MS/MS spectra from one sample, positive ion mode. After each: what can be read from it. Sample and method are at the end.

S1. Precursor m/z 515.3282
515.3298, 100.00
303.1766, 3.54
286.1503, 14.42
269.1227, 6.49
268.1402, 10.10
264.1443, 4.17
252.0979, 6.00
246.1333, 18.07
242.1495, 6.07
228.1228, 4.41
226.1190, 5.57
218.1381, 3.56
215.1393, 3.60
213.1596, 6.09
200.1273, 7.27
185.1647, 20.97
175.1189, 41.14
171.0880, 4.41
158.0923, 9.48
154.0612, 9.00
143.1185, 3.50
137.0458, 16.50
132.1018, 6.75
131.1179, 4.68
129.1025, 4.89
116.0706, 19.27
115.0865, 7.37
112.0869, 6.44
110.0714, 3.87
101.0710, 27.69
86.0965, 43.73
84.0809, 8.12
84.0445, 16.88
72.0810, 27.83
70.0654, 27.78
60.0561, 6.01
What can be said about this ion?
Ion C22H43N8O6+, likely [M+H]+ of C22H42N8O6; structure open. Class: Polypeptides. Confidence 0.95. Elutes at 0.4 min.
Annotated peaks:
515.3298: C22H43N8O6+ precursor
303.1766: C11H23N6O4+
286.1503: C11H20N5O4+
269.1227: C9H15N7O3+•
268.1402: C11H18N5O3+
246.1333: C11H20NO5+
242.1495: C11H20N3O3+
228.1228: C11H18NO4+
226.1190: C10H16N3O3+
218.1381: C10H20NO4+
215.1393: C10H19N2O3+
213.1596: C11H21N2O2+
200.1273: C10H18NO3+
185.1647: C10H21N2O+
175.1189: C6H15N4O2+
171.0880: C6H11N4O2+
158.0923: C6H12N3O2+
154.0612: C6H8N3O2+
143.1185: C7H15N2O+
137.0458: C5H5N4O+
132.1018: C6H14NO2+
131.1179: C6H15N2O+
129.1025: C6H13N2O+
116.0706: C5H10NO2+
115.0865: C5H11N2O+
112.0869: C5H10N3+
110.0714: C5H8N3+
101.0710: C4H9N2O+
86.0965: C5H12N+
84.0809: C5H10N+
84.0445: C4H6NO+
72.0810: C4H10N+
70.0654: C4H8N+

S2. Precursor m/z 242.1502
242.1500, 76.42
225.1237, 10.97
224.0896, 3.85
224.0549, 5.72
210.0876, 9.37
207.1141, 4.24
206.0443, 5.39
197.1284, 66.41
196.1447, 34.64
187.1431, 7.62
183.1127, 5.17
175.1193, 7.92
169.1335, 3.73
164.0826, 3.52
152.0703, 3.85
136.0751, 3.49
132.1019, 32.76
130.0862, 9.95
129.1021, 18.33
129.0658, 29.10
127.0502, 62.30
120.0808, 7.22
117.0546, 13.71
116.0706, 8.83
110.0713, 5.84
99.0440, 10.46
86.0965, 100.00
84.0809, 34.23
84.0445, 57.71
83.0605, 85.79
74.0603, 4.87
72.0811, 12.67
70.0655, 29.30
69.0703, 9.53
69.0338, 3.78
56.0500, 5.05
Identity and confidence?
Composition C11H20N3O3+; not identified further. Confidence 0.92. Elutes at 0.6 min.
Annotated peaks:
242.1500: C11H20N3O3+ precursor
225.1237: C11H17N2O3+ loss of NH3
197.1284: C10H17N2O2+ loss of CH3NO
196.1447: C10H18N3O+ loss of CH2O2
187.1431: C9H19N2O2+ loss of C2HNO
183.1127: C9H15N2O2+ loss of C2H5NO
132.1019: C6H14NO2+
130.0862: C6H12NO2+
129.1021: C6H13N2O+
129.0658: C5H9N2O2+
127.0502: C5H7N2O2+
120.0808: C8H10N+
117.0546: C5H9O3+
116.0706: C5H10NO2+
110.0713: C5H8N3+
99.0440: C5H7O2+
86.0965: C5H12N+
84.0809: C5H10N+
84.0445: C4H6NO+
83.0605: C4H7N2+
74.0603: C3H8NO+
72.0811: C4H10N+
70.0655: C4H8N+
69.0703: C5H9+
56.0500: C3H6N+

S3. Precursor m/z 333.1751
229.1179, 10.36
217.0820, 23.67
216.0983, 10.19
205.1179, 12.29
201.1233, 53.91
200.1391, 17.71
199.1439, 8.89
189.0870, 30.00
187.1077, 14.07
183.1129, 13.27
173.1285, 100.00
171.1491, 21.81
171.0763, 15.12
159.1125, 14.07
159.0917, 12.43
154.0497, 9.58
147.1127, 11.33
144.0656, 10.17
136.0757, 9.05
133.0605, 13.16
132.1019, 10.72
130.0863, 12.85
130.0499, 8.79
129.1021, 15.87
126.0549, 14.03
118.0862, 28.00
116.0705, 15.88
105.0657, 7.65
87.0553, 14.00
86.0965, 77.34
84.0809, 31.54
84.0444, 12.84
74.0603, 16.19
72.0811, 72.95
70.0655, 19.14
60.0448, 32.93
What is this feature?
Ion C13H25N4O6+, likely [M+H]+ of C13H24N4O6; structure open. Confidence 0.99. Elutes at 0.5 min.
Annotated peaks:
229.1179: C10H17N2O4+
217.0820: C8H13N2O5+
216.0983: C8H14N3O4+
205.1179: C8H17N2O4+
201.1233: C9H17N2O3+
200.1391: C9H18N3O2+
199.1439: C10H19N2O2+
189.0870: C7H13N2O4+
187.1077: C8H15N2O3+
183.1129: C9H15N2O2+
173.1285: C8H17N2O2+
171.1491: C9H19N2O+
171.0763: C7H11N2O3+
159.1125: C7H15N2O2+
159.0917: C10H11N2+
154.0497: C7H8NO3+
147.1127: C6H15N2O2+
144.0656: C6H10NO3+
136.0757: C8H10NO+
133.0605: C4H9N2O3+
132.1019: C6H14NO2+
130.0863: C6H12NO2+
130.0499: C5H8NO3+
129.1021: C6H13N2O+
126.0549: C6H8NO2+
118.0862: C5H12NO2+
116.0705: C5H10NO2+
105.0657: C3H9N2O2+
87.0553: C3H7N2O+
86.0965: C5H12N+
84.0809: C5H10N+
84.0444: C4H6NO+
74.0603: C3H8NO+
72.0811: C4H10N+
70.0655: C4H8N+
60.0448: C2H6NO+

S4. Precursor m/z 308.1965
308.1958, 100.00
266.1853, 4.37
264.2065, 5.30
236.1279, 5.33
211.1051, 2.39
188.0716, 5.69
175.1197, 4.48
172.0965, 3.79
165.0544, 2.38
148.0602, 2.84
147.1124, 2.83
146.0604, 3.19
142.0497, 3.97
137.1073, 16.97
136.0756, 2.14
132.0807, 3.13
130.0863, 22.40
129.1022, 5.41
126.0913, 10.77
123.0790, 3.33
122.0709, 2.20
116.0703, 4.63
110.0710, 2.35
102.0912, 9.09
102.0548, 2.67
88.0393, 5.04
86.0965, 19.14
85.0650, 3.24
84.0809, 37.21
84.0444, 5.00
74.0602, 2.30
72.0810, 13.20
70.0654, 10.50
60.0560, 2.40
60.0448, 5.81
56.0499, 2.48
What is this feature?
Composition C16H26N3O3+; not identified further. Confidence 1.00. Elutes at 0.8 min.
Annotated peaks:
308.1958: C16H26N3O3+ precursor
266.1853: C14H24N3O2+ loss of C2H2O
264.2065: C15H26N3O+ loss of CO2
236.1279: C13H18NO3+ loss of C3H8N2
172.0965: C8H14NO3+
165.0544: C9H9O3+
147.1124: C6H15N2O2+
146.0604: C9H8NO+
142.0497: C6H8NO3+
137.1073: C8H13N2+
136.0756: C8H10NO+
132.0807: C9H10N+
130.0863: C6H12NO2+
129.1022: C6H13N2O+
126.0913: C7H12NO+
122.0709: C6H8N3+
116.0703: C5H10NO2+
110.0710: C5H8N3+
102.0912: C5H12NO+
102.0548: C4H8NO2+
88.0393: C3H6NO2+
86.0965: C5H12N+
85.0650: C5H9O+
84.0809: C5H10N+
84.0444: C4H6NO+
74.0602: C3H8NO+
72.0810: C4H10N+
70.0654: C4H8N+
60.0448: C2H6NO+
56.0499: C3H6N+
Structure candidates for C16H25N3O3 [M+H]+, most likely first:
CC(=O)NC(CCCCn1c(C)nc2c1CCCC2)C(=O)O (in silico), p=9%
CC(=O)NC(CCCCn1ccnc1C1CCCC1)C(=O)O (in silico), p=4%
not listed, p=87%

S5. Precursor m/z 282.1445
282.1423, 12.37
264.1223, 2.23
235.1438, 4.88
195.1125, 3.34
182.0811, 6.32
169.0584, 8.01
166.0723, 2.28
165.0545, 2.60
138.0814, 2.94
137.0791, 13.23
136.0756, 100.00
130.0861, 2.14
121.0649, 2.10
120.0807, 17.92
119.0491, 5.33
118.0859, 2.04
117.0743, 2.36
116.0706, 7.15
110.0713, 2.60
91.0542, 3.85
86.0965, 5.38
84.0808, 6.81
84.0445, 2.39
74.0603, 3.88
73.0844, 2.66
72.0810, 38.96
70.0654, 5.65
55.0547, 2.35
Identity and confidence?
Ion C13H20N3O4+, likely [M+H]+ of C13H19N3O4; structure open. Class: Carboxylic acids and derivatives. Confidence 0.82. Elutes at 0.7 min.
Annotated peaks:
282.1423: C13H20N3O4+ precursor
182.0811: C9H12NO3+
136.0756: C8H10NO+
120.0807: C8H10N+
119.0491: C8H7O+
116.0706: C5H10NO2+
86.0965: C5H12N+
84.0808: C5H10N+
72.0810: C4H10N+
70.0654: C4H8N+
Structure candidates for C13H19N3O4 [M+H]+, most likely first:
CC(O)C(NC(=O)C(N)Cc1ccc(O)cc1)C(N)=O (in silico), p=6%
NCCC(N)C(=O)NC(Cc1ccc(O)cc1)C(=O)O (in silico), p=6%
NCCC(NC(=O)C(N)Cc1ccc(O)cc1)C(=O)O (in silico), p=3%
not listed, p=85%

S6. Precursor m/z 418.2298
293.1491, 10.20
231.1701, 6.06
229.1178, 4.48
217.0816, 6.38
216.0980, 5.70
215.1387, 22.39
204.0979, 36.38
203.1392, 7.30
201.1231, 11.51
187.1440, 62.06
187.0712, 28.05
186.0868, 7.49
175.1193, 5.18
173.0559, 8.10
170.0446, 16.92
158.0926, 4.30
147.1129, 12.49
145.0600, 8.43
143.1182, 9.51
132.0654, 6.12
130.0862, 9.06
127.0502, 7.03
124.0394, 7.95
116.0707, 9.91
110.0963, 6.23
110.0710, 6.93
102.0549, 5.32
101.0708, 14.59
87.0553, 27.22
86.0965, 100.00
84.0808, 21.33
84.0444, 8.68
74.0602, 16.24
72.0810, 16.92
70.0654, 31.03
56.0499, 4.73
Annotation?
Ion C17H32N5O7+, likely [M+H]+ of C17H31N5O7; structure open. Confidence 0.96. Elutes at 0.8 min.
Annotated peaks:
293.1491: C15H21N2O4+
231.1701: C11H23N2O3+
229.1178: C10H17N2O4+
217.0816: C8H13N2O5+
216.0980: C8H14N3O4+
215.1387: C10H19N2O3+
204.0979: C7H14N3O4+
203.1392: C9H19N2O3+
201.1231: C9H17N2O3+
187.1440: C9H19N2O2+
187.0712: C7H11N2O4+
186.0868: C7H12N3O3+
175.1193: C6H15N4O2+
173.0559: C6H9N2O4+
170.0446: C7H8NO4+
158.0926: C6H12N3O2+
147.1129: C6H15N2O2+
145.0600: C5H9N2O3+
143.1182: C7H15N2O+
132.0654: C5H10NO3+
130.0862: C6H12NO2+
127.0502: C5H7N2O2+
124.0394: C6H6NO2+
116.0707: C5H10NO2+
110.0963: C7H12N+
110.0710: C5H8N3+
102.0549: C4H8NO2+
101.0708: C4H9N2O+
87.0553: C3H7N2O+
86.0965: C5H12N+
84.0808: C5H10N+
84.0444: C4H6NO+
74.0602: C3H8NO+
72.0810: C4H10N+
70.0654: C4H8N+
56.0499: C3H6N+
Structure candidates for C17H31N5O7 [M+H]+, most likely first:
CC(C)CC(NC(=O)C(N)C(C)O)C(=O)NC(CC(N)=O)C(=O)NC(C)C(=O)O (in silico), p=10%
CCC(C)C(NC(=O)C(N)C(C)O)C(=O)NC(CC(N)=O)C(=O)NC(C)C(=O)O (in silico), p=4%
not listed, p=86%

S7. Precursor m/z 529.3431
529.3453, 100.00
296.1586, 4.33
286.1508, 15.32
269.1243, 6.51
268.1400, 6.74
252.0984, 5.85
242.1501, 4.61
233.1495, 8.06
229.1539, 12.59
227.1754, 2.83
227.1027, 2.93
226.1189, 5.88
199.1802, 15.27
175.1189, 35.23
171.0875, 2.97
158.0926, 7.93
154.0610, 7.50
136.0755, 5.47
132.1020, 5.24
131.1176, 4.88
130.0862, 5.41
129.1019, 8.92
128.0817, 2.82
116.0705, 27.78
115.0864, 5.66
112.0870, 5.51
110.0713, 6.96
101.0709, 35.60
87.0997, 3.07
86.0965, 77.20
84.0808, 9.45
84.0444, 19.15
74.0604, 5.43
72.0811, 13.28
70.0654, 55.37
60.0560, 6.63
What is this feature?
Ion C23H45N8O6+, likely [M+H]+ of C23H44N8O6; structure open. Class: Polypeptides. Confidence 0.94. Elutes at 0.7 min.
Annotated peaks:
529.3453: C23H45N8O6+ precursor
286.1508: C11H20N5O4+
268.1400: C11H18N5O3+
242.1501: C11H20N3O3+
229.1539: C11H21N2O3+
226.1189: C10H16N3O3+
199.1802: C11H23N2O+
175.1189: C6H15N4O2+
158.0926: C6H12N3O2+
154.0610: C6H8N3O2+
136.0755: C8H10NO+
132.1020: C6H14NO2+
131.1176: C6H15N2O+
130.0862: C6H12NO2+
129.1019: C6H13N2O+
116.0705: C5H10NO2+
115.0864: C5H11N2O+
112.0870: C5H10N3+
110.0713: C5H8N3+
101.0709: C4H9N2O+
86.0965: C5H12N+
84.0808: C5H10N+
84.0444: C4H6NO+
74.0604: C3H8NO+
72.0811: C4H10N+
70.0654: C4H8N+

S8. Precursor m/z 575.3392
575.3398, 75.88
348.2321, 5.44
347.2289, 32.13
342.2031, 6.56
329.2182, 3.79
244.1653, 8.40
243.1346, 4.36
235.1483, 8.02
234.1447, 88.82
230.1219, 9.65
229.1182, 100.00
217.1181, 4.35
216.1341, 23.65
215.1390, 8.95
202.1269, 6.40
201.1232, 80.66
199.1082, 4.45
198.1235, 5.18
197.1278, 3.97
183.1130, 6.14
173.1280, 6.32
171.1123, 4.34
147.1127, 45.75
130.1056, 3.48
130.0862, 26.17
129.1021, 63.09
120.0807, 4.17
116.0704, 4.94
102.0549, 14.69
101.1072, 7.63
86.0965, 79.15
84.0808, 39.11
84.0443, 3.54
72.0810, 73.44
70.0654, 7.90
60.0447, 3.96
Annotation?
Ion C25H47N6O9+, likely [M+H]+ of C25H46N6O9; structure open. Class: Carboxylic acids and derivatives. Confidence 0.99. Elutes at 0.6 min.
Annotated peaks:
575.3398: C25H47N6O9+ precursor
347.2289: C15H31N4O5+
342.2031: C16H28N3O5+
244.1653: C11H22N3O3+
234.1447: C9H20N3O4+
229.1182: C10H17N2O4+
217.1181: C9H17N2O4+
216.1341: C9H18N3O3+
215.1390: C10H19N2O3+
201.1232: C9H17N2O3+
199.1082: C9H15N2O3+
198.1235: C9H16N3O2+
183.1130: C9H15N2O2+
173.1280: C8H17N2O2+
171.1123: C8H15N2O2+
147.1127: C6H15N2O2+
130.0862: C6H12NO2+
129.1021: C6H13N2O+
120.0807: C8H10N+
116.0704: C5H10NO2+
102.0549: C4H8NO2+
101.1072: C5H13N2+
86.0965: C5H12N+
84.0808: C5H10N+
72.0810: C4H10N+
70.0654: C4H8N+
Structure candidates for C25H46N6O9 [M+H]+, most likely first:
CCC(C)C(NC(=O)C(CCC(=O)O)NC(=O)C(N)C(C)C)C(=O)NC(CO)C(=O)NC(CCCCN)C(=O)O (in silico), p=13%
not listed, p=87%

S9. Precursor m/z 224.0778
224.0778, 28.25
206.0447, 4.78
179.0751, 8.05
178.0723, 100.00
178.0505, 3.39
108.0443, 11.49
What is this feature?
Ion C8H10N5O3+, likely [M+H]+ of C8H9N5O3; structure open. Confidence 0.99. Elutes at 0.5 min.
Annotated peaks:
224.0778: C8H10N5O3+ precursor
178.0723: C7H8N5O+ loss of CH2O2
108.0443: C6H6NO+
Structure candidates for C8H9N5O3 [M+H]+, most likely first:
2-[(6-oxo-1,7-dihydropurin-2-yl)amino]propanoic acid, CC(Nc1nc2nc[nH]c2c(=O)[nH]1)C(=O)O, p=43%
N2-Carboxyethyl-guanine, O=C(O)CCNc1nc2nc[nH]c2c(=O)[nH]1, p=24%
not listed, p=33%

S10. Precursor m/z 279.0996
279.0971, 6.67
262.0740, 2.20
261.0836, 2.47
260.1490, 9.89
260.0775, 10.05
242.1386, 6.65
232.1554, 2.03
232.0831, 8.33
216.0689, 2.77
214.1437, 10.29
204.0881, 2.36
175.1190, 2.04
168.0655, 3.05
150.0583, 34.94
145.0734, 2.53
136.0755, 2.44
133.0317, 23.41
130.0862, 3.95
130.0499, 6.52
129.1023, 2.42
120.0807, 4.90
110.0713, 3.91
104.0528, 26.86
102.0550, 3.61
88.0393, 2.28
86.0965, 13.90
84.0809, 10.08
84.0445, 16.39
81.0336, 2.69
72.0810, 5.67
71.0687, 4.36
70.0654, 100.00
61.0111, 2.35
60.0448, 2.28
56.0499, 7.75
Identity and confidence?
gamma-Glutamylmethionine, CSCCC(NC(=O)CCC(N)C(=O)O)C(=O)O; C10H18N2O5S, [M+H]+. No standard was run. Class: Carboxylic acids and derivatives. Confidence 0.92. Elutes at 0.5 min.
Annotated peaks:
150.0583: C5H12NO2S+
133.0317: C5H9O2S+
130.0499: C5H8NO3+
120.0807: C8H10N+
104.0528: C4H10NS+
86.0965: C5H12N+
84.0809: C5H10N+
84.0445: C4H6NO+
72.0810: C4H10N+
70.0654: C4H8N+
56.0499: C3H6N+
Structure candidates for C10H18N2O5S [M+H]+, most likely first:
gamma-Glutamylmethionine, CSCCC(NC(=O)CCC(N)C(=O)O)C(=O)O, p=92%
not listed, p=8%

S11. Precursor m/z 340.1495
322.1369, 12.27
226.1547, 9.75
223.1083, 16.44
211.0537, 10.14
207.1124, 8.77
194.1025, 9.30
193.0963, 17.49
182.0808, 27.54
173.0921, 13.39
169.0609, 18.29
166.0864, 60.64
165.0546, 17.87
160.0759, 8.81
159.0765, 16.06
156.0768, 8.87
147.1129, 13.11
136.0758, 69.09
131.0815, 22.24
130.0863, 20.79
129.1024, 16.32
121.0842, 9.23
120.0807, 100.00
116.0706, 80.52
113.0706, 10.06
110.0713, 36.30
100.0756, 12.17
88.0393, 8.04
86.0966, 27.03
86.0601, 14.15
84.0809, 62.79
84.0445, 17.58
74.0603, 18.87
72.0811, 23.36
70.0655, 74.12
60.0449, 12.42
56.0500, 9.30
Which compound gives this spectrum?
Ion C15H22N3O6+, likely [M+H]+ of C15H21N3O6; structure open. Confidence 0.93. Elutes at 0.5 min.
Annotated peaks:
226.1547: C11H20N3O2+
223.1083: C11H15N2O3+
207.1124: C11H15N2O2+
194.1025: C7H16NO5+
193.0963: C10H13N2O2+
182.0808: C9H12NO3+
173.0921: C7H13N2O3+
169.0609: C7H9N2O3+
166.0864: C9H12NO2+
165.0546: C9H9O3+
160.0759: C10H10NO+
159.0765: C6H11N2O3+
156.0768: C6H10N3O2+
147.1129: C6H15N2O2+
136.0758: C8H10NO+
131.0815: C5H11N2O2+
130.0863: C6H12NO2+
129.1024: C6H13N2O+
120.0807: C8H10N+
116.0706: C5H10NO2+
113.0706: C5H9N2O+
110.0713: C5H8N3+
100.0756: C5H10NO+
88.0393: C3H6NO2+
86.0966: C5H12N+
86.0601: C4H8NO+
84.0809: C5H10N+
84.0445: C4H6NO+
74.0603: C3H8NO+
72.0811: C4H10N+
70.0655: C4H8N+
60.0449: C2H6NO+
56.0500: C3H6N+

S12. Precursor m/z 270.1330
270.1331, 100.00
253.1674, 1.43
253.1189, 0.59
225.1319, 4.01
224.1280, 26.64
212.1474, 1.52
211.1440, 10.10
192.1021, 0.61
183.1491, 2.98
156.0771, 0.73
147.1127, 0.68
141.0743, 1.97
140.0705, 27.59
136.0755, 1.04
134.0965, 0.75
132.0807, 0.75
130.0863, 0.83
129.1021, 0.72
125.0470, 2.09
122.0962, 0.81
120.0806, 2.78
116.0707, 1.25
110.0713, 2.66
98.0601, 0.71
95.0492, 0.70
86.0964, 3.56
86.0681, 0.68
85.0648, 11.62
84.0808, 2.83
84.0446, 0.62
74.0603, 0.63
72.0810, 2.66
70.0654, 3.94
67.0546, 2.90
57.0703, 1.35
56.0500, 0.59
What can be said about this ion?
Composition C13H20NO5+; not identified further. Another ion of the same compound would help confirm this. Confidence 0.92. Elutes at 0.8 min.
Annotated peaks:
270.1331: C13H20NO5+ precursor
224.1280: C12H18NO3+ loss of CH2O2
140.0705: C7H10NO2+
120.0806: C8H10N+
116.0707: C5H10NO2+
86.0964: C5H12N+
85.0648: C5H9O+
84.0808: C5H10N+
72.0810: C4H10N+
70.0654: C4H8N+
67.0546: C5H7+
57.0703: C4H9+

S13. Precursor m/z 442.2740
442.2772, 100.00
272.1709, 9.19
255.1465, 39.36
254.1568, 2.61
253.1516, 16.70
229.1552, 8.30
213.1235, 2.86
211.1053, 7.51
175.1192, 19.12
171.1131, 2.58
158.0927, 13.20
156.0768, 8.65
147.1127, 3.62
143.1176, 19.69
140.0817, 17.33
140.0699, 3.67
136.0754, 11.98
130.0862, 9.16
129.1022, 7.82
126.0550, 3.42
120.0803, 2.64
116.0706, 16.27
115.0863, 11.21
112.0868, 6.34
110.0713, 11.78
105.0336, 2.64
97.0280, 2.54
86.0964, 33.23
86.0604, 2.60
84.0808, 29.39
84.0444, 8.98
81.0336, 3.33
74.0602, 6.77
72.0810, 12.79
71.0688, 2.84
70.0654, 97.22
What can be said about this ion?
Ion C19H36N7O5+, likely [M+H]+ of C19H35N7O5; structure open. Class: Polypeptides. Confidence 0.96. Elutes at 0.7 min.
Annotated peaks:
442.2772: C19H36N7O5+ precursor
272.1709: C11H22N5O3+
253.1516: C8H21N4O5+
229.1552: C11H21N2O3+
175.1192: C6H15N4O2+
158.0927: C6H12N3O2+
156.0768: C6H10N3O2+
143.1176: C7H15N2O+
140.0817: C6H10N3O+
136.0754: C8H10NO+
130.0862: C6H12NO2+
129.1022: C6H13N2O+
116.0706: C5H10NO2+
115.0863: C5H11N2O+
112.0868: C5H10N3+
110.0713: C5H8N3+
86.0964: C5H12N+
84.0808: C5H10N+
84.0444: C4H6NO+
74.0602: C3H8NO+
72.0810: C4H10N+
70.0654: C4H8N+

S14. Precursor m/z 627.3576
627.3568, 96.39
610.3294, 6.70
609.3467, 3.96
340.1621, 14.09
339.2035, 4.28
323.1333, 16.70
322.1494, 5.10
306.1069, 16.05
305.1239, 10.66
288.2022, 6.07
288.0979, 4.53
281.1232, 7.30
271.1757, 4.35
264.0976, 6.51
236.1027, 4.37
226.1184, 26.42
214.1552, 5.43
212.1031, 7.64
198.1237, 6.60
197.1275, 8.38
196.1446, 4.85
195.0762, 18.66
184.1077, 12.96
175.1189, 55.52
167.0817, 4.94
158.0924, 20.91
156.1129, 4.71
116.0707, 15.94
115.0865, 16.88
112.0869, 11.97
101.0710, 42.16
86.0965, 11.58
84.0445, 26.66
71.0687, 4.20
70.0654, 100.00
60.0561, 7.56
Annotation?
Ion C26H47N10O8+, likely [M+H]+ of C26H46N10O8; structure open. Confidence 0.99. Elutes at 0.6 min.
Annotated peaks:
627.3568: C26H47N10O8+ precursor
610.3294: C26H44N9O8+ loss of NH3
288.2022: C12H26N5O3+
271.1757: C12H23N4O3+
264.0976: C12H14N3O4+
236.1027: C11H14N3O3+
226.1184: C10H16N3O3+
214.1552: C10H20N3O2+
212.1031: C9H14N3O3+
198.1237: C9H16N3O2+
197.1275: C10H17N2O2+
196.1446: C10H18N3O+
195.0762: C9H11N2O3+
184.1077: C8H14N3O2+
175.1189: C6H15N4O2+
167.0817: C8H11N2O2+
158.0924: C6H12N3O2+
156.1129: C7H14N3O+
116.0707: C5H10NO2+
115.0865: C5H11N2O+
112.0869: C5H10N3+
101.0710: C4H9N2O+
86.0965: C5H12N+
84.0445: C4H6NO+
70.0654: C4H8N+

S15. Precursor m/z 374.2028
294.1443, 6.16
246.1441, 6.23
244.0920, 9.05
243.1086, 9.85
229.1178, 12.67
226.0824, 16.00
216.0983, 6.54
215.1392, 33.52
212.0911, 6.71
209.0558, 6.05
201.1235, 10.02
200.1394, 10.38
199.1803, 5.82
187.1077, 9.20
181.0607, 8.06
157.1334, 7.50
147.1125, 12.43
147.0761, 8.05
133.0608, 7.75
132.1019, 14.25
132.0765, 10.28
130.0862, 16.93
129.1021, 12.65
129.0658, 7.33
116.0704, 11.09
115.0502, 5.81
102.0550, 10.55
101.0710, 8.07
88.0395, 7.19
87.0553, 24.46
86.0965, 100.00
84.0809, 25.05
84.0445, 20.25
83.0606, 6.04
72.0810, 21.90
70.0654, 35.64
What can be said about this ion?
Ion C15H28N5O6+, likely [M+H]+ of C15H27N5O6; structure open. Class: Polypeptides. Confidence 0.97. Elutes at 0.7 min.
Annotated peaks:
294.1443: C14H20N3O4+ loss of CH8N2O2
246.1441: C10H20N3O4+
244.0920: C9H14N3O5+
243.1086: C9H15N4O4+
229.1178: C10H17N2O4+
226.0824: C9H12N3O4+
216.0983: C8H14N3O4+
215.1392: C10H19N2O3+
212.0911: C10H14NO4+
201.1235: C9H17N2O3+
200.1394: C9H18N3O2+
199.1803: C11H23N2O+
187.1077: C8H15N2O3+
181.0607: C8H9N2O3+
157.1334: C8H17N2O+
147.1125: C6H15N2O2+
147.0761: C5H11N2O3+
133.0608: C4H9N2O3+
132.1019: C6H14NO2+
132.0765: C4H10N3O2+
130.0862: C6H12NO2+
129.1021: C6H13N2O+
129.0658: C5H9N2O2+
116.0704: C5H10NO2+
115.0502: C4H7N2O2+
102.0550: C4H8NO2+
101.0710: C4H9N2O+
88.0395: C3H6NO2+
87.0553: C3H7N2O+
86.0965: C5H12N+
84.0809: C5H10N+
84.0445: C4H6NO+
83.0606: C4H7N2+
72.0810: C4H10N+
70.0654: C4H8N+

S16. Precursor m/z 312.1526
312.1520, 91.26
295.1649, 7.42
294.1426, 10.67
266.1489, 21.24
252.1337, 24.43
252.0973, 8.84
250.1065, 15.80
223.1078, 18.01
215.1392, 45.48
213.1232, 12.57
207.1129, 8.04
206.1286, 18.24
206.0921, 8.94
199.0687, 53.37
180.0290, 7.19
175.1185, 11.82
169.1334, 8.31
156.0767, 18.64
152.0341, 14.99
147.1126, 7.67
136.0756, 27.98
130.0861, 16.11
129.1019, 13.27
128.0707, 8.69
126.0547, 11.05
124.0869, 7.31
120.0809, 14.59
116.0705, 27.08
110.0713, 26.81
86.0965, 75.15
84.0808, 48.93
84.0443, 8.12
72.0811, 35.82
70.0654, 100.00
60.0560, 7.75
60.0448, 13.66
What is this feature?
Ion C12H23N3NaO5+, likely [M+Na]+ of C12H23N3O5; structure open. Class: Carboxylic acids and derivatives. Another ion of the same compound would help confirm this. Confidence 0.93. Elutes at 0.7 min.
Annotated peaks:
312.1520: C12H23N3NaO5+ precursor
294.1426: C12H21N3NaO4+ loss of H2O
266.1489: C11H21N3NaO3+ loss of CH2O2
252.1337: C12H18N3O3+ loss of H5NaO2
223.1078: C11H15N2O3+ loss of CH8NNaO2
215.1392: C10H19N2O3+ loss of C2H4NNaO2
213.1232: C10H17N2O3+ loss of C2H6NNaO2
207.1129: C11H15N2O2+
206.1286: C11H16N3O+
206.0921: C10H12N3O2+
199.0687: C6H12N2NaO4+
169.1334: C9H17N2O+
156.0767: C6H10N3O2+
152.0341: C7H6NO3+
147.1126: C6H15N2O2+
136.0756: C8H10NO+
130.0861: C6H12NO2+
129.1019: C6H13N2O+
128.0707: C6H10NO2+
126.0547: C6H8NO2+
124.0869: C6H10N3+
120.0809: C8H10N+
116.0705: C5H10NO2+
110.0713: C5H8N3+
86.0965: C5H12N+
84.0808: C5H10N+
84.0443: C4H6NO+
72.0811: C4H10N+
70.0654: C4H8N+
60.0448: C2H6NO+

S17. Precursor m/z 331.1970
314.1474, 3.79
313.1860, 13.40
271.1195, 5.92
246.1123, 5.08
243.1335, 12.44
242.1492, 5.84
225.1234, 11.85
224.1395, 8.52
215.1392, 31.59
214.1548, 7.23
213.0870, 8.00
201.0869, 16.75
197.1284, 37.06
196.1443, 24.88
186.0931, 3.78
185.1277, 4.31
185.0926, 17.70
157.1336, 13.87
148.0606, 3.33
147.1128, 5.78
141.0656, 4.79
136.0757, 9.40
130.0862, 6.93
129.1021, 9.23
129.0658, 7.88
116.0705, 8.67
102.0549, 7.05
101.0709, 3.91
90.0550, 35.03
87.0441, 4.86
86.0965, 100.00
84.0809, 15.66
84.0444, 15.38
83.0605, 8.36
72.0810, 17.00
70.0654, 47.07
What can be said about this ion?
Ion C14H27N4O5+, likely [M+H]+ of C14H26N4O5; structure open. Confidence 0.97. Elutes at 0.6 min.
Annotated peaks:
313.1860: C14H25N4O4+ loss of H2O
243.1335: C11H19N2O4+ loss of C3H8N2O
242.1492: C11H20N3O3+ loss of C3H7NO2
225.1234: C11H17N2O3+
224.1395: C11H18N3O2+
215.1392: C10H19N2O3+
214.1548: C10H20N3O2+
213.0870: C9H13N2O4+
201.0869: C8H13N2O4+
197.1284: C10H17N2O2+
196.1443: C10H18N3O+
185.1277: C9H17N2O2+
185.0926: C8H13N2O3+
157.1336: C8H17N2O+
147.1128: C6H15N2O2+
141.0656: C6H9N2O2+
136.0757: C8H10NO+
130.0862: C6H12NO2+
129.1021: C6H13N2O+
129.0658: C5H9N2O2+
116.0705: C5H10NO2+
102.0549: C4H8NO2+
90.0550: C3H8NO2+
87.0441: C4H7O2+
86.0965: C5H12N+
84.0809: C5H10N+
84.0444: C4H6NO+
83.0605: C4H7N2+
72.0810: C4H10N+
70.0654: C4H8N+
Structure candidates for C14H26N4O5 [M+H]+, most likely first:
Gln-Leu-Ala, CC(C)CC(NC(=O)C(N)CCC(N)=O)C(=O)NC(C)C(=O)O, p=23%
Gln-Ile-Ala, CCC(C)C(NC(=O)C(N)CCC(N)=O)C(=O)NC(C)C(=O)O, p=3%
not listed, p=74%

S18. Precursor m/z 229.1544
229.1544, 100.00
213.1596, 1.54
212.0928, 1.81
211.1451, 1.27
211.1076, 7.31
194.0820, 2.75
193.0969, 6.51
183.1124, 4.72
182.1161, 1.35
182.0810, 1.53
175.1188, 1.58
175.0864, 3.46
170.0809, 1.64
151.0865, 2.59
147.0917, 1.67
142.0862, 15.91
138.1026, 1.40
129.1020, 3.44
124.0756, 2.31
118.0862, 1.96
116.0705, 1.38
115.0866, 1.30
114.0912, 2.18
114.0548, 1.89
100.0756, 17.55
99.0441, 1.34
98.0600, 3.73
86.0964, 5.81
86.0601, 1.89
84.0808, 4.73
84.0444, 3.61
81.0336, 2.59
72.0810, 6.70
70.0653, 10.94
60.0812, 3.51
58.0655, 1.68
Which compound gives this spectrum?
Composition C11H21N2O3+; not identified further. Confidence 0.92. Elutes at 0.4 min.
Annotated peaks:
229.1544: C11H21N2O3+ precursor
211.1451: C11H19N2O2+ loss of H2O
183.1124: C9H15N2O2+ loss of C2H6O
170.0809: C8H12NO3+ loss of C3H9N
151.0865: C8H11N2O+ loss of C3H10O2
147.0917: C9H11N2+ loss of C2H10O3
142.0862: C7H12NO2+ loss of C4H9NO
129.1020: C6H13N2O+
124.0756: C7H10NO+
118.0862: C5H12NO2+
116.0705: C5H10NO2+
115.0866: C5H11N2O+
114.0912: C6H12NO+
114.0548: C5H8NO2+
100.0756: C5H10NO+
99.0441: C5H7O2+
98.0600: C5H8NO+
86.0964: C5H12N+
86.0601: C4H8NO+
84.0808: C5H10N+
84.0444: C4H6NO+
81.0336: C5H5O+
72.0810: C4H10N+
70.0653: C4H8N+
60.0812: C3H10N+
58.0655: C3H8N+

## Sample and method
Species: Mus musculus
Mass spectrometer: Q Exactive
Study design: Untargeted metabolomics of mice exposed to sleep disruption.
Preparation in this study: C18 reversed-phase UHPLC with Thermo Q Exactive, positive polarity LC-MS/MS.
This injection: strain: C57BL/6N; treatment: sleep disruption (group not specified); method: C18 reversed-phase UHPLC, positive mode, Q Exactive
Data set: ONR MouseStudy
